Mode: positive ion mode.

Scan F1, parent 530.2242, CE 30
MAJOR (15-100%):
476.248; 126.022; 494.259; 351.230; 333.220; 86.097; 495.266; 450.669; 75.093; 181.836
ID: Unknown. tR 3.8 min.

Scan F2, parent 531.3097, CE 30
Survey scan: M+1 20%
MAJOR (15-100%):
460.252 [C26H38NO4S+ loss of H9NO3]; 478.263 [C26H40NO5S+ loss of 2 H2O + NH3]; 335.237; 126.022 [C2H8NO3S+]; 496.274 [C26H42NO6S+ loss of H2O + NH3]; 208.064
MINOR (0-15%):
317.227; 227.143 [C16H19O+]; 157.102 [C12H13+]; 209.132; 197.133 [C15H17+]; 353.248 [C24H33O2+]; 199.149 [C15H19+]; 253.158; 235.148; 514.283 [C26H44NO7S+ loss of NH3]; 378.173; 225.164 [C17H21+]; 211.148 [C16H19+]; 307.242; 223.148; 185.132 [C14H17+]
ID: Level 3: related to the [M+NH4]+ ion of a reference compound, CC(CCC(=O)O)C1CCC2C3C(O)CC4CC(NCCS(=O)(=O)O)CCC4(C)C3CC(O)C12C, with -H2 (-2.0157 Da). Likely C26H43NO7S, observed as [M+NH4]+. Treat the relationship as a lead only. tR 3.8 min.

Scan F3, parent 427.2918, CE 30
MAJOR (15-100%):
215.139 [C10H19N2O3+]; 70.065 [C4H8N+]
MINOR (0-15%):
72.081 [C4H10N+]; 86.097 [C5H12N+]; 185.165 [C10H21N2O+]; 229.155 [C11H21N2O3+]; 213.160 [C11H21N2O2+]; 169.134; 208.214
ID: Likely formula C21H38N4O5 ([M+H]+, ion C21H39N4O5+). Class: Polypeptides. tR 3.8 min.
Structure candidates for C21H38N4O5 [M+H]+, most likely first: CC(C)CC(NC(=O)C(N)C(C)C)C(=O)N1CCCC1C(=O)NC(C(=O)O)C(C)C, p=0.15 | CCC(C)C(NC(=O)C(N)C(C)C)C(=O)N1CCCC1C(=O)NC(C(=O)O)C(C)C (in silico), p=0.07 | not listed, p=0.78

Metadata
Acquired on: Thermo Q Exactive HF hybrid Orbitrap
Run type: pooled QC
Run details: chromatography: HILIC; XBridge BEH Amide (100 x 2.1mm,2.5um); material: Feces
Data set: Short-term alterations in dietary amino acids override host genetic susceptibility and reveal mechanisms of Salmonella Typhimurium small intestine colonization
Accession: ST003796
